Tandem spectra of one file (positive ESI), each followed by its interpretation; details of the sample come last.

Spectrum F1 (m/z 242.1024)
strong (>30%): 242.1009 [C11H16NO5+ (precursor)] 224.0912 [C11H14NO4+ (H2O lost)]
medium (5-30%): 225.0933 206.0804 [C11H12NO3+ (2 H2O lost)] 162.0911 [C10H12NO+ (CH4O4 lost)] 152.0699 [C8H10NO2+ (C3H6O3 lost)] 142.0501 [C6H8NO3+] 134.0962 [C9H12N+] 126.0549 [C6H8NO2+] 124.0392 [C6H6NO2+] 101.0597 [C5H9O2+] 84.0809 [C5H10N+] 83.0489 [C5H7O+] 70.0651 [C4H8N+] 55.0547 [C4H7+]
weak (<5%): 196.0953 86.0962 [C5H12N+] 82.0650 [C5H8N+]
Assignment: Likely formula C11H15NO5 ([M+H]+, ion C11H16NO5+). Retention time: 0.4 min.

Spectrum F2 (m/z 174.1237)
strong (>30%): 174.1239 [C7H16N3O2+ (precursor)] 70.0654 [C4H8N+]
medium (5-30%): 158.0925 [C6H12N3O2+ (CH4 lost)] 143.0815 [C6H11N2O2+ (CH5N lost)] 130.0974 [C5H12N3O+ (C2H4O lost)] 128.1071 116.0705 [C5H10NO2+ (C2H6N2 lost)] 104.0705 [C4H10NO2+ (C3H6N2 lost)] 87.0441 [C4H7O2+ (C3H9N3 lost)] 71.0606 [C3H7N2+] 60.0560 57.0452 [C2H5N2+]
weak (<5%): 128.0704 [C6H10NO2+ (CH6N2 lost)] 125.0709 [C6H9N2O+ (CH7NO lost)] 114.0547 [C5H8NO2+ (C2H8N2 lost)] 86.0600 [C4H8NO+ (C3H8N2O lost)] 84.0808 [C5H10N+ (C2H6N2O2 lost)] 72.0811 [C4H10N+]
Assignment: Likely formula C7H15N3O2 ([M+H]+, ion C7H16N3O2+). Retention time: 0.4 min.
Candidates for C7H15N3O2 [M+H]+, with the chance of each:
- CN=C(NC)NCCCC(=O)O (in silico), p=0.21
- not listed, p=0.79

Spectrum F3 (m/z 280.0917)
strong (>30%): 280.0919 [C8H20NNaO6P+ (precursor)] 221.0187 [C5H11NaO6P+ (C3H9N lost)] 104.1070 [C5H14NO+ choline]
medium (5-30%): 128.0706 [C6H10NO2+] 86.0965 [C5H12N+] 84.0809 [C5H10N+]
weak (<5%): 262.1288 225.1232 222.0223 130.0862 [C6H12NO2+]
Assignment: Best structure, with high confidence: Glycero-3-phosphocholine, C[N+](C)(C)CCOP(=O)([O-])OCC(O)CO (C8H20NO6P, [M+Na]+). Likely class: Glycerophospholipids. Retention time: 0.3 min.
Candidates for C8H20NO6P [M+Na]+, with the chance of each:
- Glycero-3-phosphocholine, C[N+](C)(C)CCOP(=O)([O-])OCC(O)CO, p=0.96
- not listed, p=0.04

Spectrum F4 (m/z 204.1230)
strong (>30%): 204.1219 [C9H18NO4+ (precursor)] 85.0285 [C4H5O2+]
medium (5-30%): 158.1284 145.0496 [C6H9O4+ (C3H9N lost)] 144.1020 [C7H14NO2+ (C2H4O2 lost)] 138.0550 [C7H8NO2+ (C2H10O2 lost)] 126.0549 [C6H8NO2+ (C3H10O2 lost)] 116.0707 [C5H10NO2+ (C4H8O2 lost)] 84.0809 [C5H10N+] 84.0445 [C4H6NO+] 70.0655 [C4H8N+] 60.0812 [C3H10N+]
weak (<5%): 186.0759 144.0655 [C6H10NO3+ (C3H8O lost)] 129.1386 112.1120 [C7H14N+ (C2H4O4 lost)] 88.0870 87.0442
Assignment: Ion formula C9H18NO4+; adduct and structure open. Retention time: 0.4 min.

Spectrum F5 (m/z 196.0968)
strong (>30%): 196.0967 [C10H14NO3+ (precursor)] 101.0597 [C5H9O2+ (C5H5NO lost)] 96.0444 [C5H6NO+]
medium (5-30%): 83.0493 [C5H7O+] 55.0547 [C4H7+]
weak (<5%): 59.0496 [C3H7O+]
Assignment: Ion formula C10H14NO3+; adduct and structure open. Retention time: 0.4 min.

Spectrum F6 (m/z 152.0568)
strong (>30%): 152.0567 [C5H6N5O+ (precursor)]
medium (5-30%): 128.0455 110.0349 [C4H4N3O+ (CH2N2 lost)]
weak (<5%): 136.0143 135.0302 [C5H3N4O+ (NH3 lost)] 134.0600 128.9860 125.0594 124.0757 111.9682 110.0600 109.0508 [C4H5N4+ (HNCO lost)] 107.0493 82.0653 70.9421
Assignment: Ion formula C5H6N5O+; adduct and structure open. Retention time: 0.5 min.

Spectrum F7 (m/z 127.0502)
strong (>30%): 127.0501 [C5H7N2O2+ (precursor)]
medium (5-30%): 110.0236 [C5H4NO2+ (NH3 lost)] 109.0396 [C5H5N2O+ (H2O lost)] 84.0445 [C4H6NO+ (HNCO lost)]
weak (<5%): 111.0271 84.0809 82.0652 82.0289 [C4H4NO+ (CH3NO lost)] 56.0499 [C3H6N+ (C2HNO2 lost)] 54.0342 [C3H4N+ (C2H3NO2 lost)]
Assignment: [M+H]+ of Thymine (C5H6N2O2); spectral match. Cc1cnc(O)nc1O. Retention time: 0.5 min.

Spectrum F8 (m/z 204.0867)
strong (>30%): 85.0285 [C4H5O2+]
medium (5-30%): 186.0765 [C8H12NO4+ (H2O lost)] 145.0494 [C6H9O4+ (C2H5NO lost)] 144.1016 144.0654 [C6H10NO3+ (C2H4O2 lost)] 138.0553 [C7H8NO2+ (CH6O3 lost)] 129.1386 126.0549 [C6H8NO2+ (C2H6O3 lost)] 116.0706 [C5H10NO2+ (C3H4O3 lost)] 112.1119 84.0809 [C5H10N+] 84.0446 [C4H6NO+] 70.0654 [C4H8N+] 60.0812 [C3H10N+]
weak (<5%): 186.1129 158.1181 158.0809 [C7H12NO3+ (CH2O2 lost)] 100.0757 [C5H10NO+]
Assignment: Ion formula C8H14NO5+; adduct and structure open. Retention time: 0.4 min.

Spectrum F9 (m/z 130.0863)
strong (>30%): 130.0862 [C6H12NO2+ (precursor)] 84.0808 [C5H10N+ (CH2O2 lost)] 84.0445 [C4H6NO+ (C2H6O lost)]
medium (5-30%): 112.1120
weak (<5%): 85.0841 70.0654 [C4H8N+ (C2H4O2 lost)]
Assignment: Ion formula C6H12NO2+; adduct and structure open. Likely class: Carboxylic acids and derivatives. Retention time: 0.2 min.

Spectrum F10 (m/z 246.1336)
strong (>30%): 246.1333 [C11H20NO5+ (precursor)] 228.1230 [C11H18NO4+ (H2O lost)] 200.1281 [C10H18NO3+ (CH2O2 lost)] 86.0965 [C5H12N+]
medium (5-30%): 218.1387 [C10H20NO4+ (CO lost)] 210.1123 [C11H16NO3+ (2 H2O lost)] 182.1176 [C10H16NO2+ (CH2O2 + H2O lost)] 164.1071 [C10H14NO+ (CH6O4 lost)] 131.0577 108.0443 [C6H6NO+] 98.0964 [C6H12N+] 88.0393 [C3H6NO2+] 87.0315
weak (<5%): 201.1314 99.0441 [C5H7O2+] 85.0285 [C4H5O2+] 84.0809 [C5H10N+] 81.0336 [C5H5O+]
Assignment: Ion formula C11H20NO5+; adduct and structure open. Likely class: Carboxylic acids and derivatives. Retention time: 0.4 min.

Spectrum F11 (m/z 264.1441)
strong (>30%): 246.1335 [C11H20NO5+ (H2O lost)] 228.1231 [C11H18NO4+ (2 H2O lost)] 200.1280 [C10H18NO3+ (CH2O2 + H2O lost)] 86.0965 [C5H12N+]
medium (5-30%): 264.1438 [C11H22NO6+ (precursor)] 218.1382 [C10H20NO4+ (CH2O2 lost)] 182.1175 [C10H16NO2+ (CH6O4 lost)] 164.1075 [C10H14NO+] 140.0711 [C7H10NO2+] 133.0321 132.1022 [C6H14NO2+] 131.0578 108.0447 [C6H6NO+] 101.0600 [C5H9O2+] 98.0966 [C6H12N+] 88.0394 [C3H6NO2+] 84.0809 [C5H10N+] 81.0338 [C5H5O+]
Assignment: Likely formula C11H21NO6 ([M+H]+, ion C11H22NO6+). Retention time: 0.4 min.
Candidates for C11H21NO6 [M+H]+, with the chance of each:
- CC(C)CC(NCC(=O)C(O)C(O)CO)C(=O)O, p=0.19
- CC(C)CC(NCC1(O)OCC(O)C1O)C(=O)O (in silico), p=0.06
- not listed, p=0.75

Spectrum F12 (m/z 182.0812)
strong (>30%): 182.0805 [C9H12NO3+ (precursor)] 165.0547 [C9H9O3+ (NH3 lost)] 136.0757 [C8H10NO+ (CH2O2 lost)] 123.0440 [C7H7O2+ (C2H5NO lost)]
medium (5-30%): 147.0440 [C9H7O2+ (H2O + NH3 lost)] 119.0491 [C8H7O+ (CH5NO2 lost)] 96.0444 91.0542 [C7H7+ (C2H5NO3 lost)] 87.0441
weak (<5%): 137.0793 109.0761 95.0492 [C6H7O+ (C3H5NO2 lost)]
Assignment: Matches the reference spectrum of Tyrosine. Formula C9H11NO3, ion [M+H]+, structure Oc1ccc(CC(N)C(=O)O)cc1. Retention time: 0.3 min.

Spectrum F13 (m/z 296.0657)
strong (>30%): 104.1070 [C5H14NO+ choline]
medium (5-30%): 296.0656 [C8H20KNO6P+ (precursor)] 236.9925 [C5H11KO6P+ (C3H9N lost)] 86.0965 [C5H12N+]
Assignment: Best structure, with high confidence: Glycero-3-phosphocholine, C[N+](C)(C)CCOP(=O)([O-])OCC(O)CO (C8H20NO6P, [M+K]+). Likely class: Glycerophospholipids. Retention time: 0.3 min.
Candidates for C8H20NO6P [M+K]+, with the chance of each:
- Glycero-3-phosphocholine, C[N+](C)(C)CCOP(=O)([O-])OCC(O)CO, p=0.95
- not listed, p=0.05

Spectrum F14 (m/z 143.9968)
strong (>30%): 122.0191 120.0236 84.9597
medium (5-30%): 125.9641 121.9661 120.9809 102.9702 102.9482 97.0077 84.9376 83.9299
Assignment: No confident match or formula. Retention time: 0.1 min.

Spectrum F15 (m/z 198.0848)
strong (>30%): 198.0865 [C6H13N3NaO3+ (precursor)] 181.0585 [C6H10N2NaO3+ (NH3 lost)] 153.0634 [C5H10N2NaO2+ (CH3NO lost)] 138.0525 [C5H9NNaO2+ (CH4N2O lost)]
medium (5-30%): 155.0792 [C5H12N2NaO2+ (HNCO lost)] 154.0502 152.0818 152.0699 137.0689 [C5H10N2NaO+ (CH3NO2 lost)] 110.0713
weak (<5%): 179.9903 179.0911 156.0767
Assignment: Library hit: Citrulline; C6H13N3O3; [M+Na]+; NC(=O)NCCCC(N)C(=O)O. Retention time: 0.3 min.

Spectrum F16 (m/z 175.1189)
strong (>30%): 175.1189 [C6H15N4O2+ (precursor)] 116.0706 [C5H10NO2+ (CH5N3 lost)] 70.0654 [C4H8N+] 60.0561
medium (5-30%): 158.0925 [C6H12N3O2+ (NH3 lost)] 158.0809 130.0974 [C5H12N3O+ (CH3NO lost)] 112.0869 [C5H10N3+ (CH5NO2 lost)] 87.0441 72.0810 [C4H10N+]
weak (<5%): 159.0768 157.1084 [C6H13N4O+ (H2O lost)] 130.0864 113.0707 [C5H9N2O+ (CH6N2O lost)] 112.0756 98.0601 [C5H8NO+ (CH7N3O lost)] 84.0809 84.0445
Assignment: Neutral formula C6H14N4O2 ([M+H]+); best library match Arginine, SMILES N=C(N)NCCCC(N)C(=O)O. Retention time: 0.3 min.

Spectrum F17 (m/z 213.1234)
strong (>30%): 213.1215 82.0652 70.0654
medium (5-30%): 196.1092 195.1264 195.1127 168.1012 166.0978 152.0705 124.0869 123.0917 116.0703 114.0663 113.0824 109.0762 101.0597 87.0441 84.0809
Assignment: No confident match or formula. Retention time: 0.4 min.

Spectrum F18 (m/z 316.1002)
strong (>30%): 316.1004 [C11H19NNaO8+ (precursor)]
medium (5-30%): 244.0789 [C8H15NNaO6+ (C3H4O2 lost)] 226.0686 [C8H13NNaO5+ (C3H6O3 lost)] 208.0579 [C8H11NNaO4+] 159.0277 84.0808 70.0654
weak (<5%): 299.1582 298.0894 [C11H17NNaO7+ (H2O lost)] 245.0829 169.1338 151.0387 130.0867 129.1022 128.0708 114.0663 113.0208 [C3H6NaO3+] 86.0963
Assignment: Formula C11H19NO8, ion [M+Na]+. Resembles N-Acetylmuramic Acid (CC(O)=NC1C(O)OC(CO)C(O)C1OC(C)C(=O)O) but not peak for peak; possibly an isomer. Retention time: 0.4 min.

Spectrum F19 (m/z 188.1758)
strong (>30%): 188.1757 [C9H22N3O+ (precursor)] 171.1491 [C9H19N2O+ (NH3 lost)] 142.0863 130.0862 129.1022 [C6H13N2O+ (C3H9N lost)] 128.0707 100.0756 [C5H10NO+ (C4H12N2 lost)] 84.0809 [C5H10N+] 72.0810 [C4H10N+]
medium (5-30%): 184.0127 170.1162 147.0132 126.0913 117.1023 [C5H13N2O+ (C4H9N lost)] 114.0913 [C6H12NO+ (C3H10N2 lost)] 114.0663 70.0654 [C4H8N+] 60.0813 [C3H10N+]
Assignment: Likely formula C9H21N3O ([M+H]+, ion C9H22N3O+). Retention time: 0.3 min.
Candidates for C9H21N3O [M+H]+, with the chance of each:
- N1-Acetylspermidine, CC(=O)NCCCNCCCCN, p=0.18
- not listed, p=0.82

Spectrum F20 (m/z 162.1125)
strong (>30%): 162.1124 [C7H16NO3+ (precursor)] 103.0389 [C4H7O3+ (C3H9N lost)]
medium (5-30%): 102.0913 [C5H12NO+ (C2H4O2 lost)] 85.0285 [C4H5O2+ (C3H11NO lost)] 60.0812 [C3H10N+]
weak (<5%): 101.0596
Assignment: Ion formula C7H16NO3+; adduct and structure open. Retention time: 0.3 min.

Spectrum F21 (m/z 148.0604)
strong (>30%): 84.0445 [C4H6NO+ (CH2O2 + H2O lost)]
medium (5-30%): 130.0862 130.0499 [C5H8NO3+ (H2O lost)] 102.0549 [C4H8NO2+ (CH2O2 lost)] 84.0808
weak (<5%): 148.0603 [C5H10NO4+ (precursor)] 60.0812
Assignment: Neutral formula C5H9NO4 ([M+H]+); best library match glutamic acid, SMILES NC(CCC(=O)O)C(=O)O. Retention time: 0.3 min.

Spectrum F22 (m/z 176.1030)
strong (>30%): 116.0705 [C5H10NO2+ (CH4N2O lost)] 70.0654 [C4H8N+] 60.0561
medium (5-30%): 159.0762 [C6H11N2O3+ (NH3 lost)] 158.0927 [C6H12N3O2+ (H2O lost)] 158.0810 140.1069 130.0975 [C5H12N3O+ (CH2O2 lost)] 117.0740 113.0709 [C5H9N2O+ (CH5NO2 lost)] 112.0869 [C5H10N3+ (CH2O2 + H2O lost)] 112.0756 98.0600 [C5H8NO+ (CH6N2O2 lost)] 87.0441 [C4H7O2+ (C2H7N3O lost)] 86.0600 [C4H8NO+ (C2H6N2O2 lost)] 72.0810 [C4H10N+] 71.0687
weak (<5%): 130.0866
Assignment: Likely formula C6H13N3O3 ([M+H]+, ion C6H14N3O3+). Retention time: 0.3 min.
Candidates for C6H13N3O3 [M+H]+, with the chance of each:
- Citrulline, NC(=O)NCCCC(N)C(=O)O, p=0.49
- 5-Guanidino-2-hydroxypentanoic acid, N=C(N)NCCCC(O)C(=O)O, p=0.06
- not listed, p=0.45

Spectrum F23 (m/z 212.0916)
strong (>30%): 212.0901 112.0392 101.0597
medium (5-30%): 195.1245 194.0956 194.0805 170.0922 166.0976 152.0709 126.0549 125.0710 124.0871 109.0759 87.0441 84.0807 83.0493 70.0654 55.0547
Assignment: Unassigned. Retention time: 0.4 min.

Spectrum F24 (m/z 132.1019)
strong (>30%): 90.0550 [C3H8NO2+ (C3H6 lost)] 86.0965 [C5H12N+ (CH2O2 lost)]
medium (5-30%): 87.0264
weak (<5%): 87.0553 72.9374 69.0702 61.0111
Assignment: Likely formula C6H13NO2 ([M+H]+, ion C6H14NO2+). Retention time: 0.4 min.
Candidates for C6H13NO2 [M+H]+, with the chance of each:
- 2-(propan-2-ylamino)propanoic acid, CC(C)NC(C)C(=O)O, p=0.05
- Leucine, CC(C)CC(N)C(=O)O, p=0.05
- not listed, p=0.90

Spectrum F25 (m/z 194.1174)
strong (>30%): 194.1175 [C11H16NO2+ (precursor)] 135.0440 [C8H7O2+ (C3H9N lost)]
medium (5-30%): 58.0656 [C3H8N+]
weak (<5%): 136.0470
Assignment: Ion formula C11H16NO2+; adduct and structure open. Retention time: 0.1 min.
Candidates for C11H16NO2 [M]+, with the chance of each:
- (4-carboxyphenyl)methyl-trimethylazanium, C[N+](C)(C)Cc1ccc(C(=O)O)cc1, p=0.30
- not listed, p=0.70

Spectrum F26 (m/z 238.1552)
strong (>30%): 176.0708 138.0549 [C7H8NO2+] 101.1074 [C5H13N2+] 101.0596 [C5H9O2+] 84.0809 [C5H10N+] 72.0810 [C4H10N+] 58.0656 [C3H8N+]
medium (5-30%): 238.1562 [C12H20N3O2+ (precursor)] 221.1281 [C12H17N2O2+ (NH3 lost)] 195.0031 164.0715 [C9H10NO2+ (C3H10N2 lost)] 150.0547 [C8H8NO2+ (C4H12N2 lost)] 139.0863 [C7H11N2O+ (C5H9NO lost)] 132.0809 [C9H10N+] 109.0762 [C6H9N2+] 83.0493 [C5H7O+] 70.0655 [C4H8N+] 55.0548 [C4H7+]
Assignment: Ion formula C12H20N3O2+; adduct and structure open. Retention time: 0.3 min.

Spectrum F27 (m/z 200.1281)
strong (>30%): 200.1278 [C10H18NO3+ (precursor)]
medium (5-30%): 182.0940 [C10H14O3+•] 182.0803 181.0968 154.0977 144.0650 [C6H10NO3+ (C4H8 lost)] 128.1066 [C7H14NO+ (C3H4O2 lost)] 126.0550 [C6H8NO2+ (C4H10O lost)] 98.0964 [C6H12N+] 86.0965 [C5H12N+] 85.0285 [C4H5O2+] 84.0809 [C5H10N+] 74.0967 [C4H12N+] 72.0810 [C4H10N+] 70.0654 [C4H8N+] 69.0702 [C5H9+]
weak (<5%): 114.0662 100.0756 [C5H10NO+]
Assignment: Ion formula C10H18NO3+; adduct and structure open. Retention time: 0.4 min.

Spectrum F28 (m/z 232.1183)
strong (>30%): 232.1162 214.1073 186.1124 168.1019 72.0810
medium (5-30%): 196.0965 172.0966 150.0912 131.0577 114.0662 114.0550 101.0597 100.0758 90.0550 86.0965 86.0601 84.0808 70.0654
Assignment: No annotation. Retention time: 0.4 min.

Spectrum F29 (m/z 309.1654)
strong (>30%): 225.1234 [C11H17N2O3+ (CH8O4 lost)] 130.0864 [C6H12NO2+] 128.0706 [C6H10NO2+] 84.0809 [C5H10N+]
medium (5-30%): 309.1661 [C12H25N2O7+ (precursor)] 291.1549 [C12H23N2O6+ (H2O lost)] 273.1456 226.0147 190.0157 144.0656 [C6H10NO3+] 142.0866 129.1390 112.1121 110.0598 [C6H8NO+] 81.0338 [C5H5O+] 72.0812 70.0654
weak (<5%): 82.0652 [C5H8N+]
Assignment: Level 3: C12H24N2O7 | [M+H]+ | fructosyl-lysine or isomer | NC(CCCCNCC(=O)C(O)C(O)C(O)CO)C(=O)O. Retention time: 0.2 min.

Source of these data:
Organism or sample type: Rattus
Instrument: Q Exactive
Preparation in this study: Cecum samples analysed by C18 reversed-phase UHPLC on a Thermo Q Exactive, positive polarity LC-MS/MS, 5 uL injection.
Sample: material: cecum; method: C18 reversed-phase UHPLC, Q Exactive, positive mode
Study: SEED - Rat Cecum
MassIVE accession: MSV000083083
